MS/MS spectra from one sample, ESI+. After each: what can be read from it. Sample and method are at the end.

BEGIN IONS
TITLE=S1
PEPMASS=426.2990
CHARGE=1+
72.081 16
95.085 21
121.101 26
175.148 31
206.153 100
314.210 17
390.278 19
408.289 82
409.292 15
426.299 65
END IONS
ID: The ion is C27H40NO3+. Estimated probability 1.00. Eluted at 6.2 min.
Annotated peaks: 426.299 C27H40NO3+ precursor; 408.289 C27H38NO2+ loss of H2O; 390.278 C27H36NO+ loss of 2 H2O; 314.210 C20H28NO2+ loss of C7H12O; 206.153 C13H20NO+; 175.148 C13H19+; 121.101 C9H13+; 95.085 C7H11+; 72.081 C4H10N+

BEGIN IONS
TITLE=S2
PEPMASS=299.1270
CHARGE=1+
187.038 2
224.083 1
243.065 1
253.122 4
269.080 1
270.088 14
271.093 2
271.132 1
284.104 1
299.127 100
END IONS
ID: The ion is C18H19O4+. Estimated probability 1.00. Eluted at 6.2 min.
Annotated peaks: 299.127 C18H19O4+ precursor; 271.132 C17H19O3+ loss of CO; 270.088 C16H14O4+•; 269.080 C16H13O4+ loss of C2H6; 253.122 C17H17O2+ loss of CH2O2; 243.065 C14H11O4+ loss of C4H8; 187.038 C11H7O3+ loss of C7H12O

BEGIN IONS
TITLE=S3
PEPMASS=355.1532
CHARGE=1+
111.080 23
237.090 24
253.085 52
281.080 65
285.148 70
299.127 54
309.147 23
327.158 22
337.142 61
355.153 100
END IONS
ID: The ion is C21H23O5+. Estimated probability 1.00. Eluted at 6.2 min.
Annotated peaks: 355.153 C21H23O5+ precursor; 337.142 C21H21O4+ loss of H2O; 327.158 C20H23O4+ loss of CO; 309.147 C20H21O3+ loss of CH2O2; 299.127 C18H19O4+ loss of C3H4O; 285.148 C18H21O3+ loss of C3H2O2; 281.080 C17H13O4+ loss of C4H10O; 253.085 C16H13O3+ loss of C5H10O2; 237.090 C16H13O2+ loss of C5H10O3; 111.080 C7H11O+

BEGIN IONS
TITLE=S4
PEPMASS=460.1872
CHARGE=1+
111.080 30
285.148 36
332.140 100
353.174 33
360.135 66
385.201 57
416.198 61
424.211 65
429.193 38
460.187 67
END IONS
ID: Likely formula C25H30ClNO5 ([M+H]+, ion C25H31ClNO5+). Estimated probability 0.97. Eluted at 6.3 min.
Annotated peaks: 460.187 C25H31ClNO5+ precursor; 424.211 C25H30NO5+ loss of HCl; 416.198 C24H31ClNO3+ loss of CO2; 385.201 C23H29O5+ loss of C2H2ClN; 360.135 C20H23ClNO3+ loss of C5H8O2; 353.174 C22H25O4+ loss of C3H6ClNO; 332.140 C19H23ClNO2+ loss of C6H8O3; 285.148 C18H21O3+ loss of C7H10ClNO2; 111.080 C7H11O+
Structure candidates for C25H30ClNO5 [M+H]+, most likely first: CCC(C)C=CC1=CC2=C(Cl)C(=O)C3(C)OC(=O)C(C(=O)C(C)CC)=C3C2=CN1CCO (in silico) (0.14); other (0.86)

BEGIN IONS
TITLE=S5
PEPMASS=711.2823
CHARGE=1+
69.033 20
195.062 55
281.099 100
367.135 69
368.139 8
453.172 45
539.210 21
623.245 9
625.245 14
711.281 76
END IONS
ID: The ion is C32H48NaO16+. Estimated probability 0.99. Eluted at 6.3 min.
Annotated peaks: 711.281 C32H48NaO16+ precursor; 625.245 C28H42NaO14+ loss of C4H6O2; 453.172 C20H30NaO10+; 367.135 C16H24NaO8+; 281.099 C12H18NaO6+; 195.062 C8H12NaO4+; 69.033 C4H5O+

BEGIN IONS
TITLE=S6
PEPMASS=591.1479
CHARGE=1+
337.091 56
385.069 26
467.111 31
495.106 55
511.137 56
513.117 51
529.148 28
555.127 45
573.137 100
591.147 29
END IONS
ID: Likely formula C31H26O12 ([M+H]+, ion C31H27O12+). Estimated probability 1.00. Eluted at 6.3 min.
Annotated peaks: 591.147 C31H27O12+ precursor; 573.137 C31H25O11+ loss of H2O; 555.127 C31H23O10+ loss of 2 H2O; 529.148 C30H25O9+ loss of CH2O3; 513.117 C29H21O9+ loss of C2H6O3; 511.137 C30H23O8+ loss of CH4O4; 495.106 C29H19O8+ loss of C2H8O4; 467.111 C28H19O7+ loss of C3H8O5; 385.069 C23H13O6+; 337.091 C16H17O8+

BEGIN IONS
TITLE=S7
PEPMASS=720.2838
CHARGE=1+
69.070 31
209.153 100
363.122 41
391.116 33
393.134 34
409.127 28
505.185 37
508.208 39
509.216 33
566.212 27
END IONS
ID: Likely formula C35H42O15 ([M+NH4]+, ion C35H46NO15+). Estimated probability 0.97. Eluted at 6.3 min.
Annotated peaks: 566.212 C31H34O10+•; 509.216 C29H33O8+; 508.208 C29H32O8+•; 409.127 C23H21O7+; 393.134 C23H21O6+; 391.116 C23H19O6+; 363.122 C22H19O5+; 209.153 C13H21O2+; 69.070 C5H9+

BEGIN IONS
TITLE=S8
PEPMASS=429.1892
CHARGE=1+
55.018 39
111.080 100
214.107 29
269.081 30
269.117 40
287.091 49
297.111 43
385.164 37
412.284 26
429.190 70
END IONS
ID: Best ion formula, uncertain: C24H29O7+. Estimated probability 0.79. Eluted at 6.3 min.
Annotated peaks: 429.190 C24H29O7+ precursor; 385.164 C22H25O6+ loss of C2H4O; 297.111 C18H17O4+ loss of C6H12O3; 287.091 C16H15O5+ loss of C8H14O2; 269.117 C17H17O3+ loss of C7H12O4; 269.081 C16H13O4+ loss of C8H16O3; 111.080 C7H11O+; 55.018 C3H3O+

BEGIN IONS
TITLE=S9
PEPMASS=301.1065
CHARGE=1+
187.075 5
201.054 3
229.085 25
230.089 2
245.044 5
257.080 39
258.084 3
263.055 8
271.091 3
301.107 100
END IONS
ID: Likely formula C17H16O5 ([M+H]+, ion C17H17O5+). Estimated probability 0.84. Eluted at 6.3 min.
Annotated peaks: 301.107 C17H17O5+ precursor; 257.080 C15H13O4+ loss of C2H4O; 245.044 C13H9O5+ loss of C4H8; 229.085 C14H13O3+ loss of C3H4O2; 201.054 C12H9O3+ loss of C5H8O2; 187.075 C12H11O2+ loss of C5H6O3

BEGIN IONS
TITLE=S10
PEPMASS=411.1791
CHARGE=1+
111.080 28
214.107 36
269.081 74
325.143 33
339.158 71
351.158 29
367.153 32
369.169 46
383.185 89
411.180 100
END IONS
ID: Best ion formula, uncertain: C24H27O6+. Estimated probability 0.79. Eluted at 6.3 min.
Annotated peaks: 411.180 C24H27O6+ precursor; 383.185 C23H27O5+ loss of CO; 369.169 C22H25O5+ loss of C2H2O; 367.153 C22H23O5+ loss of C2H4O; 351.158 C22H23O4+ loss of C2H4O2; 339.158 C21H23O4+ loss of C3H4O2; 325.143 C20H21O4+ loss of C4H6O2; 269.081 C16H13O4+ loss of C8H14O2; 111.080 C7H11O+

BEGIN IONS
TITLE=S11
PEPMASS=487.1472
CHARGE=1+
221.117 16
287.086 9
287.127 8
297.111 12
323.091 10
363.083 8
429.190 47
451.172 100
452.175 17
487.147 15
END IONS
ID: Likely formula C24H29ClO7 ([M+Na]+, ion C24H29ClNaO7+). Another ion of the same compound would help confirm this. Estimated probability 0.90. Eluted at 6.4 min.
Annotated peaks: 487.147 C24H29ClNaO7+ precursor; 451.172 C24H28NaO7+ loss of HCl; 429.190 C24H29O7+ loss of ClNa; 297.111 C18H17O4+ loss of C6H12ClNaO3; 287.127 C17H19O4+; 221.117 C13H17O3+

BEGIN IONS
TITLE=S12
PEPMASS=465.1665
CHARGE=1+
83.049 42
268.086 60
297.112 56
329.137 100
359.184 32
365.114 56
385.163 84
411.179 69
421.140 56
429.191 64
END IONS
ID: Likely formula C24H29ClO7 ([M+H]+, ion C24H30ClO7+). Estimated probability 0.98. Eluted at 6.4 min.
Annotated peaks: 429.191 C24H29O7+ loss of HCl; 421.140 C22H26ClO6+ loss of C2H4O; 411.179 C24H27O6+ loss of H3ClO; 385.163 C22H25O6+ loss of C2H5ClO; 365.114 C19H22ClO5+ loss of C5H8O2; 359.184 C21H27O5+ loss of C3H3ClO2; 329.137 C19H21O5+ loss of C5H9ClO2; 297.112 C18H17O4+ loss of C6H13ClO3; 268.086 C14H17ClO3+•; 83.049 C5H7O+

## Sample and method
Organism or sample type: Alternaria
Acquired on: Q Exactive
Preparation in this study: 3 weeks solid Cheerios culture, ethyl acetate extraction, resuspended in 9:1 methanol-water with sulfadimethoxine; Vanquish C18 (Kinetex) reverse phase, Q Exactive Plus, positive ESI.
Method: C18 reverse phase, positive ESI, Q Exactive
Time: 3 weeks
Extract: ethyl acetate
Material: fungal culture extract
Study: Chemical and Genetic Fungal Diversity
